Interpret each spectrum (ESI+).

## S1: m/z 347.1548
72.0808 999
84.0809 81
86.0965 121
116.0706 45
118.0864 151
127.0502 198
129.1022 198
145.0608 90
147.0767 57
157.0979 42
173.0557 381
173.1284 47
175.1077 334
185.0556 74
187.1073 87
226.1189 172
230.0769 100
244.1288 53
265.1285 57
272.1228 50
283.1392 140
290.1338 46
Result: C13H23N4O7+; most likely C13H22N4O7 as [M+H]+. No structure assigned. Confidence 0.97. Elutes at 1.9 min.
Candidates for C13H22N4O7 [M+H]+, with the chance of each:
- CC(C)C(NC(=O)CNC(=O)C(CC(=O)O)NC(=O)CN)C(=O)O (in silico) (17%)
- other (83%)
Peak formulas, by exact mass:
- 72.0808 C4H10N+
- 84.0809 C5H10N+
- 86.0965 C5H12N+
- 116.0706 C5H10NO2+
- 118.0864 C5H12NO2+
- 127.0502 C5H7N2O2+
- 129.1022 C6H13N2O+
- 145.0608 C5H9N2O3+
- 147.0767 C5H11N2O3+
- 157.0979 C7H13N2O2+
- 173.0557 C6H9N2O4+
- 173.1284 C8H17N2O2+
- 175.1077 C7H15N2O3+
- 185.0556 C7H9N2O4+
- 187.1073 C8H15N2O3+
- 226.1189 C10H16N3O3+
- 230.0769 C8H12N3O5+
- 244.1288 C10H18N3O4+
- 272.1228 C11H18N3O5+ (loss of C2H5NO2)
- 283.1392 C12H19N4O4+ (loss of CH2O2 + H2O)
- 290.1338 C11H20N3O6+ (loss of C2H3NO)

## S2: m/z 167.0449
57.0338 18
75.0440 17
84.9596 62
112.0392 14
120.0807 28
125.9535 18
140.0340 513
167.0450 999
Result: C7H7N2O3+; most likely C7H6N2O3 as [M+H]+. No structure assigned. Class: Pyridines and derivatives. Confidence 0.97. Elutes at 2.4 min.
Candidates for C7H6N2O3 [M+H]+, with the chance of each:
- 6-carbamoylpyridine-2-carboxylic acid, NC(=O)c1cccc(C(=O)O)n1 (12%)
- 2-carbamoylpyridine-4-carboxylic acid, NC(=O)c1cc(C(=O)O)ccn1 (8%)
- other (80%)
Peak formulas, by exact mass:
- 140.0340 C6H6NO3+ (loss of HCN)
- 167.0450 precursor

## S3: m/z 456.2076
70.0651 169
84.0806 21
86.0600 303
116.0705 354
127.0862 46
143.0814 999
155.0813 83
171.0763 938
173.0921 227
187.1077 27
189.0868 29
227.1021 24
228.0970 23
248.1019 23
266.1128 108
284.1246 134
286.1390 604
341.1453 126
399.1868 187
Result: C19H30N5O8+; most likely C19H29N5O8 as [M+H]+. No structure assigned. Confidence 0.99. Elutes at 2.0 min.
Candidates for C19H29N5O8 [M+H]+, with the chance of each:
- NCC(=O)N1CC(O)CC1C(=O)N1CC(O)CC1C(=O)NCC(=O)N1CCCC1C(=O)O (in silico) (22%)
- other (78%)
Peak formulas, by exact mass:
- 70.0651 C4H8N+
- 86.0600 C4H8NO+
- 116.0705 C5H10NO2+
- 127.0862 C6H11N2O+
- 143.0814 C6H11N2O2+
- 155.0813 C7H11N2O2+
- 171.0763 C7H11N2O3+
- 173.0921 C7H13N2O3+
- 266.1128 C12H16N3O4+
- 284.1246 C12H18N3O5+
- 286.1390 C12H20N3O5+
- 341.1453 C14H21N4O6+
- 399.1868 C17H27N4O7+ (loss of C2H3NO)

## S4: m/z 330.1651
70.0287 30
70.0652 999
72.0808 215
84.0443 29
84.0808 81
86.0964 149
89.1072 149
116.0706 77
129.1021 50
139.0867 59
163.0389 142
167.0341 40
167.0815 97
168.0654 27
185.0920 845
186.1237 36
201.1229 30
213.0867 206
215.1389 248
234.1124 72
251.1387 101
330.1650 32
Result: C14H24N3O6+; most likely C14H23N3O6 as [M+H]+. No structure assigned. Confidence 0.96. Elutes at 2.4 min.
Peak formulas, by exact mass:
- 70.0652 C4H8N+
- 72.0808 C4H10N+
- 84.0808 C5H10N+
- 86.0964 C5H12N+
- 89.1072 C4H13N2+
- 116.0706 C5H10NO2+
- 129.1021 C6H13N2O+
- 139.0867 C7H11N2O+
- 163.0389 C9H7O3+
- 167.0341 C8H7O4+
- 167.0815 C8H11N2O2+
- 185.0920 C8H13N2O3+
- 213.0867 C9H13N2O4+
- 215.1389 C10H19N2O3+
- 234.1124 C13H16NO3+ (loss of CH8N2O3)
- 251.1387 C13H19N2O3+ (loss of CH5NO3)
- 330.1650 precursor

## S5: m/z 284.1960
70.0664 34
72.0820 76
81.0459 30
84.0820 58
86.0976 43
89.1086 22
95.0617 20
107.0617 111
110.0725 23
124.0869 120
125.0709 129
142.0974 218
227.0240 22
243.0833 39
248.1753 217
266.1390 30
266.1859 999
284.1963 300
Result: C14H26N3O3+; most likely C14H25N3O3 as [M+H]+. No structure assigned. Confidence 0.96. Elutes at 2.5 min.
Candidates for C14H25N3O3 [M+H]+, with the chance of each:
- CCCCCC(O)CC(=O)NC(CO)Cc1cnc[nH]1 (in silico) (7%)
- CCC(O)CCCCC(=O)NC(CO)Cc1cnc[nH]1 (in silico) (3%)
- O=C(CCCCCCCO)NC(CO)Cc1cnc[nH]1 (in silico) (3%)
- other (87%)
Peak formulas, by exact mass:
- 124.0869 C6H10N3+
- 125.0709 C6H9N2O+
- 142.0974 C6H12N3O+
- 248.1753 C14H22N3O+ (loss of 2 H2O)
- 266.1859 C14H24N3O2+ (loss of H2O)
- 284.1963 precursor

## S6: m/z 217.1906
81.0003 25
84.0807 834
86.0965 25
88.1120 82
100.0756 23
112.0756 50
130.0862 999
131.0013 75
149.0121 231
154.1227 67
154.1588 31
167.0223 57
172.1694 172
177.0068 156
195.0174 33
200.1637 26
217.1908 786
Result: C11H25N2O2+; most likely C11H24N2O2 as [M+H]+. No structure assigned. Class: Carboxylic acids and derivatives. Confidence 0.97. Elutes at 2.0 min.
Candidates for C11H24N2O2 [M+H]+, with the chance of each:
- CCCC(C)NC(CCCCN)C(=O)O (28%)
- 2-amino-6-(pentan-2-ylamino)hexanoic acid, CCCC(C)NCCCCC(N)C(=O)O (20%)
- other (52%)
Peak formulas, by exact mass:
- 84.0807 C5H10N+
- 88.1120 C5H14N+
- 112.0756 C6H10NO+
- 130.0862 C6H12NO2+ (loss of C5H13N)
- 154.1227 C9H16NO+ (loss of C2H9NO)
- 172.1694 C10H22NO+ (loss of CH3NO)
- 217.1908 precursor

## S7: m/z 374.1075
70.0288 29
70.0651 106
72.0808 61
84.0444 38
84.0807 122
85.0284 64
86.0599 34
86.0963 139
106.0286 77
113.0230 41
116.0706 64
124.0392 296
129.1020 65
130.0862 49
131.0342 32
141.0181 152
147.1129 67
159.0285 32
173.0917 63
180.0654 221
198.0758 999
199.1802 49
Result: C15H20NO10+; most likely C15H19NO10 as [M+H]+. No structure assigned. Class: Organooxygen compounds. Confidence 0.91. Elutes at 2.2 min.
Candidates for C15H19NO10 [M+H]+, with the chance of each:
- O=C(OCC(O)COC1OC(C(=O)O)C(O)C(O)C1O)c1cccnc1 (in silico) (15%)
- O=C(OCC(CO)OC1OC(C(=O)O)C(O)C(O)C1O)c1cccnc1 (in silico) (6%)
- other (79%)
Peak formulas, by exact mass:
- 70.0651 C4H8N+
- 72.0808 C4H10N+
- 84.0807 C5H10N+
- 85.0284 C4H5O2+
- 86.0963 C5H12N+
- 106.0286 C6H4NO+
- 113.0230 C5H5O3+
- 116.0706 C5H10NO2+
- 124.0392 C6H6NO2+
- 130.0862 C6H12NO2+
- 141.0181 C6H5O4+
- 180.0654 C9H10NO3+
- 198.0758 C9H12NO4+

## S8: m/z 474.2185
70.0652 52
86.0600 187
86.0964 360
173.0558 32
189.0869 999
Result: The ion is C19H32N5O9+. Confidence 0.98. Elutes at 2.4 min.
Peak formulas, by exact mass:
- 70.0652 C4H8N+
- 86.0600 C4H8NO+
- 86.0964 C5H12N+
- 189.0869 C7H13N2O4+

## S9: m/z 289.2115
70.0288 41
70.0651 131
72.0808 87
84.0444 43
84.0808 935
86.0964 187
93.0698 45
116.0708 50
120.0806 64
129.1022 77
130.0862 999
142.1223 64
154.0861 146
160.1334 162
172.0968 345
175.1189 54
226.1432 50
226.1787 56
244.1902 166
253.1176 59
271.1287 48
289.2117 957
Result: C14H29N2O4+; most likely C14H28N2O4 as [M+H]+. No structure assigned. Class: Carboxylic acids and derivatives. Confidence 0.80. Elutes at 2.4 min.
Peak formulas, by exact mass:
- 70.0288 C3H4NO+
- 70.0651 C4H8N+
- 72.0808 C4H10N+
- 84.0444 C4H6NO+
- 84.0808 C5H10N+
- 86.0964 C5H12N+
- 93.0698 C7H9+
- 116.0708 C5H10NO2+
- 120.0806 C8H10N+
- 129.1022 C6H13N2O+
- 130.0862 C6H12NO2+
- 142.1223 C8H16NO+
- 154.0861 C8H12NO2+
- 160.1334 C8H18NO2+
- 172.0968 C8H14NO3+
- 226.1432 C12H20NO3+ (loss of C2H9NO)
- 244.1902 C13H26NO3+ (loss of CH3NO)
- 289.2117 precursor

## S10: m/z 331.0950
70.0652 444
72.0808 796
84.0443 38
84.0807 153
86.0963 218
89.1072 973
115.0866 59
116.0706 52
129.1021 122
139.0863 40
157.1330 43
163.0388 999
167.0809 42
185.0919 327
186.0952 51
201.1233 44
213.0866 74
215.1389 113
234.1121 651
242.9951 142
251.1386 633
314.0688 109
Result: C13H19N2O6S+; most likely C13H18N2O6S as [M+H]+. No structure assigned. Class: Organic sulfuric acids and derivatives. Confidence 0.97. Elutes at 2.4 min.
Candidates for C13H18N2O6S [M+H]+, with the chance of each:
- NCCCCN=C(O)C=Cc1ccc(O)c(OS(=O)(=O)O)c1 (27%)
- other (73%)
Peak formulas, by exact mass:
- 70.0652 C4H8N+
- 72.0808 C4H10N+
- 84.0807 C5H10N+
- 86.0963 C5H12N+
- 89.1072 C4H13N2+
- 115.0866 C5H11N2O+
- 116.0706 C5H10NO2+
- 129.1021 C6H13N2O+
- 163.0388 C9H7O3+
- 167.0809 C8H11N2O2+
- 185.0919 C8H13N2O3+
- 201.1233 C9H17N2O3+
- 213.0866 C9H13N2O4+
- 215.1389 C10H19N2O3+
- 234.1121 C13H16NO3+ (loss of H3NO3S)
- 242.9951 C9H7O6S+ (loss of C4H12N2)
- 251.1386 C13H19N2O3+ (loss of SO3)
- 314.0688 C13H16NO6S+ (loss of NH3)

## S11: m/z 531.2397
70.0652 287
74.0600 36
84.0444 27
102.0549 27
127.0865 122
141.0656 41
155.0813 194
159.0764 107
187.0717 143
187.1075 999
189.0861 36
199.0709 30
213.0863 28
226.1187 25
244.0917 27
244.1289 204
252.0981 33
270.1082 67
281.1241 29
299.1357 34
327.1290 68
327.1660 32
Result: C21H35N6O10+; most likely C21H34N6O10 as [M+H]+. No structure assigned. Class: Polypeptides. Confidence 0.96. Elutes at 2.2 min.
Peak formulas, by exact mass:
- 70.0652 C4H8N+
- 127.0865 C6H11N2O+
- 141.0656 C6H9N2O2+
- 155.0813 C7H11N2O2+
- 159.0764 C6H11N2O3+
- 187.1075 C8H15N2O3+
- 244.1289 C10H18N3O4+
- 270.1082 C11H16N3O5+

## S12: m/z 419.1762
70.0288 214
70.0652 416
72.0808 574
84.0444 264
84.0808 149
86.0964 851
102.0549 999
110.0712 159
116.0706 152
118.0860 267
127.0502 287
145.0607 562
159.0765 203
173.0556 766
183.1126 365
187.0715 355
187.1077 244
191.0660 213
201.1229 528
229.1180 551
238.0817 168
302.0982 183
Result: C16H27N4O9+; most likely C16H26N4O9 as [M+H]+. No structure assigned. Confidence 0.95. Elutes at 2.2 min.
Peak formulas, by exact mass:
- 70.0288 C3H4NO+
- 70.0652 C4H8N+
- 72.0808 C4H10N+
- 84.0444 C4H6NO+
- 84.0808 C5H10N+
- 86.0964 C5H12N+
- 102.0549 C4H8NO2+
- 110.0712 C5H8N3+
- 116.0706 C5H10NO2+
- 118.0860 C5H12NO2+
- 127.0502 C5H7N2O2+
- 145.0607 C5H9N2O3+
- 159.0765 C6H11N2O3+
- 173.0556 C6H9N2O4+
- 183.1126 C9H15N2O2+
- 187.0715 C7H11N2O4+
- 187.1077 C8H15N2O3+
- 191.0660 C6H11N2O5+
- 201.1229 C9H17N2O3+
- 229.1180 C10H17N2O4+
- 238.0817 C10H12N3O4+
- 302.0982 C11H16N3O7+

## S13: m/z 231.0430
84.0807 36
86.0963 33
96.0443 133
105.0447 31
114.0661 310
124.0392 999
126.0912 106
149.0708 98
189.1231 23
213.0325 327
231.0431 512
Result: C8H11N2O4S+; most likely C8H10N2O4S as [M+H]+. No structure assigned. Confidence 0.97. Elutes at 2.2 min.
Candidates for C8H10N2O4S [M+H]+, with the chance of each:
- O=C(NCCS(=O)(=O)O)c1ccccn1 (in silico) (22%)
- other (78%)
Peak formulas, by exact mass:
- 96.0443 C5H6NO+
- 124.0392 C6H6NO2+
- 149.0708 C8H9N2O+ (loss of H2O3S)
- 213.0325 C8H9N2O3S+ (loss of H2O)
- 231.0431 precursor

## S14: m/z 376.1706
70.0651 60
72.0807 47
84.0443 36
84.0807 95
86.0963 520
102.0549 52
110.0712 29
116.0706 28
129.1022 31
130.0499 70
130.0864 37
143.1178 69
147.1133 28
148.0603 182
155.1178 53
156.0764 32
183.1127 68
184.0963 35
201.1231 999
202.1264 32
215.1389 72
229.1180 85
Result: C15H26N3O8+; most likely C15H25N3O8 as [M+H]+. No structure assigned. Confidence 0.97. Elutes at 2.4 min.
Candidates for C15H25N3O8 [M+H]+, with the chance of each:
- Asp-Ile-Glu, CCC(C)C(NC(=O)C(N)CC(=O)O)C(=O)NC(CCC(=O)O)C(=O)O (7%)
- Asp-Leu-Glu, CC(C)CC(NC(=O)C(N)CC(=O)O)C(=O)NC(CCC(=O)O)C(=O)O (5%)
- other (88%)
Peak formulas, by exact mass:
- 70.0651 C4H8N+
- 72.0807 C4H10N+
- 84.0807 C5H10N+
- 86.0963 C5H12N+
- 102.0549 C4H8NO2+
- 130.0499 C5H8NO3+
- 143.1178 C7H15N2O+
- 148.0603 C5H10NO4+
- 155.1178 C8H15N2O+
- 183.1127 C9H15N2O2+
- 201.1231 C9H17N2O3+
- 215.1389 C10H19N2O3+
- 229.1180 C10H17N2O4+

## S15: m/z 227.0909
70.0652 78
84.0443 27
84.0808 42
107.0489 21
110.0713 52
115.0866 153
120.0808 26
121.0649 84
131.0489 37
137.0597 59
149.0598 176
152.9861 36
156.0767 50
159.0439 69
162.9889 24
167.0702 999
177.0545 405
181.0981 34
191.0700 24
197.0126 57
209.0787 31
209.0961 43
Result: C11H15O5+; most likely C11H14O5 as [M+H]+. No structure assigned. Confidence 0.95. Elutes at 2.1 min.
Peak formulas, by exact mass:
- 121.0649 C8H9O+
- 137.0597 C8H9O2+ (loss of C3H6O3)
- 149.0598 C9H9O2+ (loss of C2H6O3)
- 159.0439 C10H7O2+ (loss of CH8O3)
- 167.0702 C9H11O3+ (loss of C2H4O2)
- 177.0545 C10H9O3+ (loss of CH6O2)

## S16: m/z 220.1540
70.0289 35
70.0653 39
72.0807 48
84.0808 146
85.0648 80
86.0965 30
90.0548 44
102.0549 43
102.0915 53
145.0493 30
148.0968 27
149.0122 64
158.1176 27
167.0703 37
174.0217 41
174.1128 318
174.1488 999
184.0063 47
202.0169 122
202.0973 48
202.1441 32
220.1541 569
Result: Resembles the [M+H]+ spectrum of a known compound (CC(C)C(NC(C)C(O)O)C(=O)O, m/z 192.1230); the precursor differs by +C2H4. 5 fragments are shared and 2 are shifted. Likely C10H21NO4, observed as [M+H]+. The link is tentative. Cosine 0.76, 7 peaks. Elutes at 2.1 min.
Peak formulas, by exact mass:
- 72.0807 C4H10N+
- 84.0808 C5H10N+
- 102.0915 C5H12NO+
- 158.1176 C8H16NO2+ (loss of C2H6O2)
- 174.1128 C8H16NO3+ (loss of C2H6O)
- 174.1488 C9H20NO2+ (loss of CH2O2)
- 202.1441 C10H20NO3+ (loss of H2O)
- 220.1541 precursor

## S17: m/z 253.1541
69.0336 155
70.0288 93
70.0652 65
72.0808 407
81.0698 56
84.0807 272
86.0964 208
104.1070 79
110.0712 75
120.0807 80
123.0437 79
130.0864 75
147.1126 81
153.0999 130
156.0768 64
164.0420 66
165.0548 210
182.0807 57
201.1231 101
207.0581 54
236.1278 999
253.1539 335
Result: C13H21N2O3+; most likely C13H20N2O3 as [M+H]+. No structure assigned. Confidence 0.91. Elutes at 2.3 min.
Candidates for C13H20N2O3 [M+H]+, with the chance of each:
- NCCCCNC(Cc1ccc(O)cc1)C(=O)O (27%)
- N-(4-aminobutyl)-3-(3,4-dihydroxyphenyl)propanimidic acid, NCCCCNC(=O)CCc1ccc(O)c(O)c1 (8%)
- NCCCCNC(=O)C(O)Cc1ccc(O)cc1 (in silico) (4%)
- other (61%)
Peak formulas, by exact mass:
- 69.0336 C4H5O+
- 70.0288 C3H4NO+
- 70.0652 C4H8N+
- 72.0808 C4H10N+
- 81.0698 C6H9+
- 84.0807 C5H10N+
- 86.0964 C5H12N+
- 104.1070 C5H14NO+
- 120.0807 C8H10N+
- 123.0437 C7H7O2+
- 130.0864 C6H12NO2+
- 147.1126 C6H15N2O2+
- 165.0548 C9H9O3+ (loss of C4H12N2)
- 182.0807 C9H12NO3+ (loss of C4H9N)
- 201.1231 C9H17N2O3+ (loss of C4H4)
- 236.1278 C13H18NO3+ (loss of NH3)
- 253.1539 precursor

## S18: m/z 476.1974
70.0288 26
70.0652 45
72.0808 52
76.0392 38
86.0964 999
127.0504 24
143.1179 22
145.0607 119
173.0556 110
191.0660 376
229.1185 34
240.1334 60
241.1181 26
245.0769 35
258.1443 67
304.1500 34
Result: C18H30N5O10+; most likely C18H29N5O10 as [M+H]+. No structure assigned. Class: Polypeptides. Confidence 0.99. Elutes at 2.3 min.
Peak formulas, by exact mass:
- 70.0652 C4H8N+
- 72.0808 C4H10N+
- 86.0964 C5H12N+
- 145.0607 C5H9N2O3+
- 173.0556 C6H9N2O4+
- 191.0660 C6H11N2O5+
- 240.1334 C11H18N3O3+
- 258.1443 C11H20N3O4+

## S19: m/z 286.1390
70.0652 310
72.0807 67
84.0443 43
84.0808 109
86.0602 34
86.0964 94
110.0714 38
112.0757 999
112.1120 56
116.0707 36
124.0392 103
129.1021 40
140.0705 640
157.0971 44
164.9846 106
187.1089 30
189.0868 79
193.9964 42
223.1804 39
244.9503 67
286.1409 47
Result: C12H20N3O5+; most likely C12H19N3O5 as [M+H]+. No structure assigned. Class: Carboxylic acids and derivatives. Confidence 0.95. Elutes at 2.0 min.
Candidates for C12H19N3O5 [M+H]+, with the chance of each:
- CC(=O)N1CCCC1C(=O)NC(CCC(N)=O)C(=O)O (in silico) (15%)
- other (85%)
Peak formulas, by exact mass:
- 70.0652 C4H8N+
- 72.0807 C4H10N+
- 84.0443 C4H6NO+
- 84.0808 C5H10N+
- 86.0964 C5H12N+
- 112.0757 C6H10NO+
- 112.1120 C7H14N+
- 124.0392 C6H6NO2+
- 140.0705 C7H10NO2+
- 157.0971 C7H13N2O2+
- 189.0868 C7H13N2O4+ (loss of C5H7NO)
- 286.1409 precursor

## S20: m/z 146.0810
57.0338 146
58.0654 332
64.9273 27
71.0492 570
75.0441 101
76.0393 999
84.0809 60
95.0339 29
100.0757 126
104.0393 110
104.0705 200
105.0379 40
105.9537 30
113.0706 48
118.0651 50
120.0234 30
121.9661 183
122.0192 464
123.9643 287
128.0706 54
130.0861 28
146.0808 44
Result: C6H12NO3+; most likely C6H11NO3 as [M+H]+. No structure assigned. Class: Carboxylic acids and derivatives. Confidence 0.99. Elutes at 2.3 min.
Candidates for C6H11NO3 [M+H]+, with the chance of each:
- N-Isobutyrylglycine, CC(C)C(=O)NCC(=O)O (14%)
- N-butyrylglycine, CCCC(=O)NCC(=O)O (3%)
- other (83%)
Peak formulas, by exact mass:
- 57.0338 C3H5O+ (loss of C3H7NO2)
- 58.0654 C3H8N+ (loss of C3H4O3)
- 71.0492 C4H7O+ (loss of C2H5NO2)
- 75.0441 C3H7O2+ (loss of C3H5NO)
- 76.0393 C2H6NO2+ (loss of C4H6O)
- 84.0809 C5H10N+ (loss of CH2O3)
- 100.0757 C5H10NO+ (loss of CH2O2)
- 104.0705 C4H10NO2+ (loss of C2H2O)
- 128.0706 C6H10NO2+ (loss of H2O)
- 146.0808 precursor

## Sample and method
Source: Ursus arctos
MS platform: Q Exactive
Preparation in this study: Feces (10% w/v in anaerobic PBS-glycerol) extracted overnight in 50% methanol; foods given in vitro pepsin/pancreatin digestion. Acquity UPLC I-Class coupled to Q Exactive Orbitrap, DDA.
Material: feces
Method: LC-MS/MS, Q Exactive, DDA
Extract: 50% methanol
Dataset: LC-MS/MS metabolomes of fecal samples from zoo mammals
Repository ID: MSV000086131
